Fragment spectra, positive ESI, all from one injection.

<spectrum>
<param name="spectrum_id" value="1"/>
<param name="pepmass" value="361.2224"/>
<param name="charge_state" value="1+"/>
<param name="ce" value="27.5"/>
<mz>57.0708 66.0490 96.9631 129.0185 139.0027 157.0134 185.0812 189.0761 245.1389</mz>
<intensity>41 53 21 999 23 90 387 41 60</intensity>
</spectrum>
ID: Tributyl citrate, C18H32O7, [M+H]+, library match (level 2). SMILES CCCCOC(=O)CC(O)(CC(=O)OCCCC)C(=O)OCCCC. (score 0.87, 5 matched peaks). RT 20.5 min.
Fragment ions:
  185.0812 C9H13O4+ (C9H20O3 lost)
  157.0134 C6H5O5+
  129.0185 C5H5O4+
  57.0708 C4H9+ from *CCCC

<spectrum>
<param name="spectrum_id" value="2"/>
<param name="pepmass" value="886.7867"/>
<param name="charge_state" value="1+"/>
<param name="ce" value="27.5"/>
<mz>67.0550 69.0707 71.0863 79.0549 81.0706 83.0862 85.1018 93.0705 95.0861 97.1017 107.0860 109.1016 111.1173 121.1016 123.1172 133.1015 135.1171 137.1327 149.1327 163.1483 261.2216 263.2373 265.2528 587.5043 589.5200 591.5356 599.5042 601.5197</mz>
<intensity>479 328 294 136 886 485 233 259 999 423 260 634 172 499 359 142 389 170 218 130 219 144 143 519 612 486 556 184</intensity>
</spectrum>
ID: Lipid: TG 53:4 (C56H100O6, [M+NH4]+). Only the total of carbons and double bonds is known. RT 20.4 min.
Fragment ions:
  601.5197 C39H69O4+
  599.5042 C39H67O4+
  591.5356 C38H71O4+
  589.5200 C38H69O4+
  587.5043 C38H67O4+
  265.2528 C18H33O+
  263.2373 C18H31O+
  261.2216 C18H29O+
  163.1483 C12H19+
  149.1327 C11H17+
  137.1327 C10H17+
  133.1015 C10H13+
  111.1173 C8H15+
  109.1016 C8H13+
  107.0860 C8H11+
  97.1017 C7H13+
  95.0861 C7H11+
  93.0705 C7H9+
  85.1018 C6H13+
  83.0862 C6H11+
  81.0706 C6H9+
  79.0549 C6H7+
  71.0863 C5H11+
  69.0707 C5H9+
  67.0550 C5H7+

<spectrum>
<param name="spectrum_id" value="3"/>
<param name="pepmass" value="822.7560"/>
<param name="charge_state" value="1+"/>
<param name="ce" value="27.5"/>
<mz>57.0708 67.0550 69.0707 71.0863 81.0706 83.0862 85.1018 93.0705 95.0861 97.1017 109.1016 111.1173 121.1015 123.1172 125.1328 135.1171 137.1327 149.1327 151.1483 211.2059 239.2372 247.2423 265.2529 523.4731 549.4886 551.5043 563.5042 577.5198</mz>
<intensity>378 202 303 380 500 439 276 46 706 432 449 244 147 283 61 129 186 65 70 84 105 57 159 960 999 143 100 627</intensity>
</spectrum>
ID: Level 3: TG 48:1 | C51H96O6 | [M+NH4]+. RT 20.4 min.
Fragment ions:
  577.5198 C37H69O4+
  563.5042 C36H67O4+
  551.5043 C35H67O4+
  549.4886 C35H65O4+
  523.4731 C33H63O4+
  265.2529 C18H33O+
  247.2423 C18H31+
  239.2372 C16H31O+
  211.2059 C14H27O+
  151.1483 C11H19+
  149.1327 C11H17+
  137.1327 C10H17+
  125.1328 C9H17+
  111.1173 C8H15+
  109.1016 C8H13+
  97.1017 C7H13+
  95.0861 C7H11+
  93.0705 C7H9+
  85.1018 C6H13+
  83.0862 C6H11+
  81.0706 C6H9+
  71.0863 C5H11+
  69.0707 C5H9+
  67.0550 C5H7+
  57.0708 C4H9+

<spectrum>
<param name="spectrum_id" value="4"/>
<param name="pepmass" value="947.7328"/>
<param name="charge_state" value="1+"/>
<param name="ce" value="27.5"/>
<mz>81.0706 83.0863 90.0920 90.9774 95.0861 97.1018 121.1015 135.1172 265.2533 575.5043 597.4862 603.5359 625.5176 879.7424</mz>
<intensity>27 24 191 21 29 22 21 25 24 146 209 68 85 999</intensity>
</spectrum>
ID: Unassigned. RT 20.4 min.

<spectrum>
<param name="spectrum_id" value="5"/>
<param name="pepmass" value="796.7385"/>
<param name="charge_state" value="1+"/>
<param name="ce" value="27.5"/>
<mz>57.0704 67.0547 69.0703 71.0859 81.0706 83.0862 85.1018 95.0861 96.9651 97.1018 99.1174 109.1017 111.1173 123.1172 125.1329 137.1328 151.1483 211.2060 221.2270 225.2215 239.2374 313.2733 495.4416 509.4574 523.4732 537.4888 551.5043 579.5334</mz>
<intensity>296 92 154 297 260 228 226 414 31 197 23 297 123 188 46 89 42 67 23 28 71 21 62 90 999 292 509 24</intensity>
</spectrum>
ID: Lipid: TG 46:0 (C49H94O6, [M+NH4]+). RT 20.5 min.
Fragment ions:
  551.5043 C35H67O4+
  537.4888 C34H65O4+
  523.4732 C33H63O4+
  509.4574 C32H61O4+
  495.4416 C31H59O4+
  239.2374 C16H31O+
  211.2060 C14H27O+
  151.1483 C11H19+
  137.1328 C10H17+
  125.1329 C9H17+
  111.1173 C8H15+
  109.1017 C8H13+
  97.1018 C7H13+
  95.0861 C7H11+
  85.1018 C6H13+
  83.0862 C6H11+
  81.0706 C6H9+
  71.0859 C5H11+
  69.0703 C5H9+
  67.0547 C5H7+
  57.0704 C4H9+

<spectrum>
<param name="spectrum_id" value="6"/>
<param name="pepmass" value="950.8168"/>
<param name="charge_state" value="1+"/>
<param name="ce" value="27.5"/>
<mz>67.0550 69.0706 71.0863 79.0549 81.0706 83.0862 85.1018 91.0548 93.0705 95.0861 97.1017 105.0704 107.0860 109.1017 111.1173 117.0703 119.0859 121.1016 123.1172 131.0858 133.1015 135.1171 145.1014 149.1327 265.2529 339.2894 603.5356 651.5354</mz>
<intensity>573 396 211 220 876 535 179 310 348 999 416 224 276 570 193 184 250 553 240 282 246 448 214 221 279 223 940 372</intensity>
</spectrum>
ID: Tentative composition C61H108NO6+. RT 20.5 min.
Fragment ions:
  651.5354 C43H71O4+
  603.5356 C39H71O4+
  265.2529 C18H33O+
  149.1327 C11H17+
  145.1014 C11H13+
  133.1015 C10H13+
  131.0858 C10H11+
  119.0859 C9H11+
  117.0703 C9H9+
  111.1173 C8H15+
  109.1017 C8H13+
  107.0860 C8H11+
  105.0704 C8H9+
  97.1017 C7H13+
  95.0861 C7H11+
  93.0705 C7H9+
  91.0548 C7H7+
  85.1018 C6H13+
  83.0862 C6H11+
  81.0706 C6H9+
  79.0549 C6H7+
  71.0863 C5H11+
  69.0706 C5H9+
  67.0550 C5H7+

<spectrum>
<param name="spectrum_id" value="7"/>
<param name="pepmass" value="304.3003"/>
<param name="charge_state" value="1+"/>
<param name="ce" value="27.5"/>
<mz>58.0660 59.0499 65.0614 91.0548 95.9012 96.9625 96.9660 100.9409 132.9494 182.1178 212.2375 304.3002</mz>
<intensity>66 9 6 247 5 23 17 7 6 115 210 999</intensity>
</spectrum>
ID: [M]+ of C21H38N: Benzododecinium, CCCCCCCCCCCC[N+](C)(C)Cc1ccccc1, or an isomer much like it. (p = 0.98). RT 20.5 min.
Fragment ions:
  304.3002 C21H38N+ (precursor)
  212.2375 C14H30N+ (C7H8 lost)
  91.0548 C7H7+
  58.0660 C3H8N+
Possible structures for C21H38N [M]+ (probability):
  Benzododecinium, CCCCCCCCCCCC[N+](C)(C)Cc1ccccc1 0.98
  other 0.02

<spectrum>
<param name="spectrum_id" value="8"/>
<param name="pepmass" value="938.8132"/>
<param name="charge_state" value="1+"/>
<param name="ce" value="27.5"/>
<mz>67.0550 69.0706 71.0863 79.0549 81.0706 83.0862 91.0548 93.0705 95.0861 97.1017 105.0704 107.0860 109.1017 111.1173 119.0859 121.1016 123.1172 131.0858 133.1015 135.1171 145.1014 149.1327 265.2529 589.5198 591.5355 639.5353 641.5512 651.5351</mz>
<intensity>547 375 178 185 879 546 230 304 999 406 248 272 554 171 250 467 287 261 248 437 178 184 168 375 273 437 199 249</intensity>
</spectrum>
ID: Likely formula C60H104O6 ([M+NH4]+, ion C60H108NO6+). (p = 0.92). RT 20.4 min.
Fragment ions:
  641.5512 C42H73O4+
  639.5353 C42H71O4+
  591.5355 C38H71O4+
  589.5198 C38H69O4+
  265.2529 C18H33O+
  149.1327 C11H17+
  145.1014 C11H13+
  133.1015 C10H13+
  131.0858 C10H11+
  119.0859 C9H11+
  111.1173 C8H15+
  109.1017 C8H13+
  107.0860 C8H11+
  105.0704 C8H9+
  97.1017 C7H13+
  95.0861 C7H11+
  93.0705 C7H9+
  91.0548 C7H7+
  83.0862 C6H11+
  81.0706 C6H9+
  79.0549 C6H7+
  71.0863 C5H11+
  69.0706 C5H9+
  67.0550 C5H7+

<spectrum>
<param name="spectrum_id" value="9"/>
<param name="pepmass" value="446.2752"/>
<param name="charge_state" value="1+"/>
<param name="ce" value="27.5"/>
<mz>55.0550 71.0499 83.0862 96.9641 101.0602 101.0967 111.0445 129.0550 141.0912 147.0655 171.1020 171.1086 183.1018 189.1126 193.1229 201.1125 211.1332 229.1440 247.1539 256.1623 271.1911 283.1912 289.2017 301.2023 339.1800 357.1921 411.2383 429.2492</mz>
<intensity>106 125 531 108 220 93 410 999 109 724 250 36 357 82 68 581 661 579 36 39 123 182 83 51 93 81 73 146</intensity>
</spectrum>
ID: Likely formula C22H36O8 ([M+NH4]+, ion C22H40NO8+). (p = 0.92). RT 20.4 min.
Fragment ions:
  429.2492 C22H37O8+ (NH3 lost)
  411.2383 C22H35O7+ (H2O + NH3 lost)
  357.1921 C18H29O7+ (C4H11NO lost)
  301.2023 C16H29O5+ (C6H11NO3 lost)
  289.2017 C15H29O5+ (C7H11NO3 lost)
  283.1912 C16H27O4+ (C6H13NO4 lost)
  271.1911 C15H27O4+ (C7H13NO4 lost)
  229.1440 C12H21O4+
  211.1332 C12H19O3+
  201.1125 C10H17O4+
  193.1229 C12H17O2+
  189.1126 C9H17O4+
  183.1018 C10H15O3+
  171.1020 C9H15O3+
  147.0655 C6H11O4+
  141.0912 C8H13O2+
  129.0550 C6H9O3+
  111.0445 C6H7O2+
  101.0967 C6H13O+
  101.0602 C5H9O2+
  83.0862 C6H11+
  71.0499 C4H7O+
  55.0550 C4H7+
Possible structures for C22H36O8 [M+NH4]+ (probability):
  O=C1CCCCC(=O)OCCCCOC(=O)CCCCC(=O)OCCCCCCO1 (in silico) 0.09
  CC1(C)COC(=O)CCCCC(=O)OCC(C)(C)COC(=O)CCCCC(=O)OC1 0.04
  O=C1CCCCCCC(=O)OCCCCOC(=O)CCCCC(=O)OCCCCO1 (in silico) 0.03
  other 0.84

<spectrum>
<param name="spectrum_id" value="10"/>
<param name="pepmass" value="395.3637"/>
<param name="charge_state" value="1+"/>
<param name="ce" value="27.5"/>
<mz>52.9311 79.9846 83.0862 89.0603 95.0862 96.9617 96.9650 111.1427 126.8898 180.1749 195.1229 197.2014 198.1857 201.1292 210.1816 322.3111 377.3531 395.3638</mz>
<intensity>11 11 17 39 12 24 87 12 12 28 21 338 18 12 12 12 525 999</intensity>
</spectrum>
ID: Tentative composition C24H47N2O2+. (p = 0.78). RT 20.5 min.
Fragment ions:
  395.3638 C24H47N2O2+ (precursor)
  377.3531 C24H45N2O+ (H2O lost)
  197.2014 C12H25N2+ (C12H22O2 lost)
  180.1749 C12H22N+

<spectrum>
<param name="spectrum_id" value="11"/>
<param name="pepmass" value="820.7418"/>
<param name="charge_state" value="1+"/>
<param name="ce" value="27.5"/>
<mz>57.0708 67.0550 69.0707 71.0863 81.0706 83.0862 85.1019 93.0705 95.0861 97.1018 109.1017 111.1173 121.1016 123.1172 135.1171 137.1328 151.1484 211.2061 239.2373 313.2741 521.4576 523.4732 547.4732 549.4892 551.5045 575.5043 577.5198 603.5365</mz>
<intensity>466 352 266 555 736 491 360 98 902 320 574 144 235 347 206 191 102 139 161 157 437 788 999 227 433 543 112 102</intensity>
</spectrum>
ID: [M+NH4]+ of TG 48:2, C51H94O6 (rule-based lipid annotation). RT 20.4 min.
Fragment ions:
  603.5365 C39H71O4+
  577.5198 C37H69O4+
  575.5043 C37H67O4+
  551.5045 C35H67O4+
  549.4892 C35H65O4+
  547.4732 C35H63O4+
  523.4732 C33H63O4+
  521.4576 C33H61O4+
  313.2741 C19H37O3+
  239.2373 C16H31O+
  211.2061 C14H27O+
  151.1484 C11H19+
  137.1328 C10H17+
  111.1173 C8H15+
  109.1017 C8H13+
  97.1018 C7H13+
  95.0861 C7H11+
  93.0705 C7H9+
  85.1019 C6H13+
  83.0862 C6H11+
  81.0706 C6H9+
  71.0863 C5H11+
  69.0707 C5H9+
  67.0550 C5H7+
  57.0708 C4H9+

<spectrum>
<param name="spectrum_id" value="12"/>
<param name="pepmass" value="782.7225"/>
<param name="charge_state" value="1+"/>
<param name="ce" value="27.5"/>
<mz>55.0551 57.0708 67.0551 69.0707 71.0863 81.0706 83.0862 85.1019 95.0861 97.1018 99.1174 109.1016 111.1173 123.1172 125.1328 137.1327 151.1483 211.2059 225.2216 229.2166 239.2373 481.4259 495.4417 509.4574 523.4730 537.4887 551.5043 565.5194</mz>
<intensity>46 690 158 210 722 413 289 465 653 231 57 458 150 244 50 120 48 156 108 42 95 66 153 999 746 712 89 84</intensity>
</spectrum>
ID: [M+NH4]+ of TG 45:0, C48H92O6 (rule-based lipid annotation). RT 20.5 min.
Fragment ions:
  551.5043 C35H67O4+
  537.4887 C34H65O4+
  523.4730 C33H63O4+
  509.4574 C32H61O4+
  495.4417 C31H59O4+
  481.4259 C30H57O4+
  239.2373 C16H31O+
  229.2166 C14H29O2+
  225.2216 C15H29O+
  211.2059 C14H27O+
  151.1483 C11H19+
  137.1327 C10H17+
  125.1328 C9H17+
  111.1173 C8H15+
  109.1016 C8H13+
  99.1174 C7H15+
  97.1018 C7H13+
  95.0861 C7H11+
  85.1019 C6H13+
  83.0862 C6H11+
  81.0706 C6H9+
  71.0863 C5H11+
  69.0707 C5H9+
  67.0551 C5H7+
  57.0708 C4H9+
  55.0551 C4H7+

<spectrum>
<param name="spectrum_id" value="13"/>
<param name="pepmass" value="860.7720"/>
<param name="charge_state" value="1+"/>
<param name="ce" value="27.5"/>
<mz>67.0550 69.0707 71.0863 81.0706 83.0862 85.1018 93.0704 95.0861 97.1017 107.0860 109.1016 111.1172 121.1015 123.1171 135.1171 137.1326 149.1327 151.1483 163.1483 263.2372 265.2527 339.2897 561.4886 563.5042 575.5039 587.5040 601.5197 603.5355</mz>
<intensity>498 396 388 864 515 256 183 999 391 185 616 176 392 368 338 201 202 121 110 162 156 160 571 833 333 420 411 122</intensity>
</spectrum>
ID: triacylglycerol; TG 51:3; C54H98O6; [M+NH4]+. RT 20.4 min.
Fragment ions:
  603.5355 C39H71O4+
  601.5197 C39H69O4+
  587.5040 C38H67O4+
  575.5039 C37H67O4+
  563.5042 C36H67O4+
  561.4886 C36H65O4+
  339.2897 C21H39O3+
  163.1483 C12H19+
  151.1483 C11H19+
  149.1327 C11H17+
  137.1326 C10H17+
  111.1172 C8H15+
  109.1016 C8H13+
  107.0860 C8H11+
  97.1017 C7H13+
  95.0861 C7H11+
  93.0704 C7H9+
  85.1018 C6H13+
  83.0862 C6H11+
  81.0706 C6H9+
  71.0863 C5H11+
  69.0707 C5H9+
  67.0550 C5H7+

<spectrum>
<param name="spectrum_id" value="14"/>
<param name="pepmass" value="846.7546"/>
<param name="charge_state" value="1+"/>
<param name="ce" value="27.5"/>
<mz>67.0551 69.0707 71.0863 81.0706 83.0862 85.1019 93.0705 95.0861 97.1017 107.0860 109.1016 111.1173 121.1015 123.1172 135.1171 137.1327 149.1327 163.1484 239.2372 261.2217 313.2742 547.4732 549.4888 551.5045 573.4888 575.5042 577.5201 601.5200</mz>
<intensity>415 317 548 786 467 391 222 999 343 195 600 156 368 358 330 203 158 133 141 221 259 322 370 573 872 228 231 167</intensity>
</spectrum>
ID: [M+NH4]+ of TG 50:3, C53H96O6 (rule-based lipid annotation). RT 20.4 min.
Fragment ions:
  601.5200 C39H69O4+
  577.5201 C37H69O4+
  575.5042 C37H67O4+
  573.4888 C37H65O4+
  551.5045 C35H67O4+
  549.4888 C35H65O4+
  547.4732 C35H63O4+
  313.2742 C19H37O3+
  261.2217 C18H29O+
  239.2372 C16H31O+
  163.1484 C12H19+
  149.1327 C11H17+
  137.1327 C10H17+
  111.1173 C8H15+
  109.1016 C8H13+
  107.0860 C8H11+
  97.1017 C7H13+
  95.0861 C7H11+
  93.0705 C7H9+
  85.1019 C6H13+
  83.0862 C6H11+
  81.0706 C6H9+
  71.0863 C5H11+
  69.0707 C5H9+
  67.0551 C5H7+

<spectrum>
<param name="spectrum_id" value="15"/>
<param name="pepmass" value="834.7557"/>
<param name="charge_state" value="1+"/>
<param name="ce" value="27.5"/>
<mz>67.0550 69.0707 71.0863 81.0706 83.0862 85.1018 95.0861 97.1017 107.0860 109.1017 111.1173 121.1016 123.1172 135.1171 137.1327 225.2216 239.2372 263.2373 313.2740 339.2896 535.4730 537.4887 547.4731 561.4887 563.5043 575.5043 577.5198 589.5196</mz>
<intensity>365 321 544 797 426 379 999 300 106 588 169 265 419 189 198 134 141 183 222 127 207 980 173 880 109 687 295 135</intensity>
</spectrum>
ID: triacylglycerol; TG 49:2; C52H96O6; [M+NH4]+. RT 20.4 min.
Fragment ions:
  589.5196 C38H69O4+
  577.5198 C37H69O4+
  575.5043 C37H67O4+
  563.5043 C36H67O4+
  561.4887 C36H65O4+
  547.4731 C35H63O4+
  537.4887 C34H65O4+
  535.4730 C34H63O4+
  313.2740 C19H37O3+
  263.2373 C18H31O+
  239.2372 C16H31O+
  225.2216 C15H29O+
  137.1327 C10H17+
  111.1173 C8H15+
  109.1017 C8H13+
  107.0860 C8H11+
  97.1017 C7H13+
  95.0861 C7H11+
  85.1018 C6H13+
  83.0862 C6H11+
  81.0706 C6H9+
  71.0863 C5H11+
  69.0707 C5H9+
  67.0550 C5H7+

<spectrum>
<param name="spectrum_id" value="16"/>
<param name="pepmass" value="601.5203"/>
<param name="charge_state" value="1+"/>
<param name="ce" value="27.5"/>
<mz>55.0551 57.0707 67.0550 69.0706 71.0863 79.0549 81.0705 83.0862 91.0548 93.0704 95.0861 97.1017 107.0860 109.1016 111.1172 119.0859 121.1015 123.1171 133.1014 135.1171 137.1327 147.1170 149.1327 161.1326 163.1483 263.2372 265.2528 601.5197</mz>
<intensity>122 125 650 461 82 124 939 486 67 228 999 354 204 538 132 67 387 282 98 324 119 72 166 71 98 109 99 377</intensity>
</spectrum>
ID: The ion is C39H69O4+. Likely class: Glycerolipids. (p = 0.99). RT 20.4 min.
Fragment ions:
  601.5197 C39H69O4+ (precursor)
  263.2372 C18H31O+
  163.1483 C12H19+
  161.1326 C12H17+
  149.1327 C11H17+
  147.1170 C11H15+
  137.1327 C10H17+
  133.1014 C10H13+
  119.0859 C9H11+
  111.1172 C8H15+
  109.1016 C8H13+
  107.0860 C8H11+
  97.1017 C7H13+
  95.0861 C7H11+
  93.0704 C7H9+
  91.0548 C7H7+
  83.0862 C6H11+
  81.0705 C6H9+
  79.0549 C6H7+
  71.0863 C5H11+
  69.0706 C5H9+
  67.0550 C5H7+
  57.0707 C4H9+
  55.0551 C4H7+

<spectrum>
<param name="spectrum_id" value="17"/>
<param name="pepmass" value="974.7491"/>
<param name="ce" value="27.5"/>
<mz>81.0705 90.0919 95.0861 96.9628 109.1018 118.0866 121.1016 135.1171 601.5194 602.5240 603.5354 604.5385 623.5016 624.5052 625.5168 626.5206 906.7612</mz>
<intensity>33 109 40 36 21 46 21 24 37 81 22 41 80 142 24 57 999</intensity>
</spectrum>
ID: Not annotated. RT 20.4 min.

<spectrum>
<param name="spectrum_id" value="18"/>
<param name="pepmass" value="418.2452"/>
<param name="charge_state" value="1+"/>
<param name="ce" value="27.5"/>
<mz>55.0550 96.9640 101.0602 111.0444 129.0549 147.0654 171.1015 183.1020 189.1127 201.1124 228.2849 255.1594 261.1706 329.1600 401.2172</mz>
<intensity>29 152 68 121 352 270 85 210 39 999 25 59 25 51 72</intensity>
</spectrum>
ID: The ion is C20H36NO8+. (p = 1.00). RT 20.5 min.
Fragment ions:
  329.1600 C16H25O7+ (C4H11NO lost)
  255.1594 C14H23O4+ (C6H13NO4 lost)
  201.1124 C10H17O4+
  183.1020 C10H15O3+
  171.1015 C9H15O3+
  147.0654 C6H11O4+
  129.0549 C6H9O3+
  111.0444 C6H7O2+
  101.0602 C5H9O2+

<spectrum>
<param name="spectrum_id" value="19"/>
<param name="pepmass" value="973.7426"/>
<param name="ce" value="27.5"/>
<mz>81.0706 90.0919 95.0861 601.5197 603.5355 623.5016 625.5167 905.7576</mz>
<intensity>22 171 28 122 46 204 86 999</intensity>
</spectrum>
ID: No confident match or formula. RT 20.4 min.

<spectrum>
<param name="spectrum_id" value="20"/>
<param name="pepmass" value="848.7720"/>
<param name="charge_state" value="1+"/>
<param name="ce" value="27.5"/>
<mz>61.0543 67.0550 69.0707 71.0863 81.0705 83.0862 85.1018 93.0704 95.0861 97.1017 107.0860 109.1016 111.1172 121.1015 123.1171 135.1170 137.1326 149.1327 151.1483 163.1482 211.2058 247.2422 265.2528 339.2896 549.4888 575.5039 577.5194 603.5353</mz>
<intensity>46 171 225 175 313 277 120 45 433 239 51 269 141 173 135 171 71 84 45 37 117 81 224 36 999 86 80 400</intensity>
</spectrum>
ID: triacylglycerol; TG 50:2; C53H98O6; [M+NH4]+. RT 20.4 min.
Fragment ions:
  603.5353 C39H71O4+
  575.5039 C37H67O4+
  549.4888 C35H65O4+
  211.2058 C14H27O+
  151.1483 C11H19+
  149.1327 C11H17+
  137.1326 C10H17+
  111.1172 C8H15+
  109.1016 C8H13+
  107.0860 C8H11+
  97.1017 C7H13+
  95.0861 C7H11+
  93.0704 C7H9+
  85.1018 C6H13+
  83.0862 C6H11+
  81.0705 C6H9+
  71.0863 C5H11+
  69.0707 C5H9+
  67.0550 C5H7+

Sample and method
Organism: Homo sapiens
MS platform: Thermo Q Exactive Orbitrap
Clinical group: healthy
Material: adipose tissue
Extract: hexane phase (neutral lipids)
Sample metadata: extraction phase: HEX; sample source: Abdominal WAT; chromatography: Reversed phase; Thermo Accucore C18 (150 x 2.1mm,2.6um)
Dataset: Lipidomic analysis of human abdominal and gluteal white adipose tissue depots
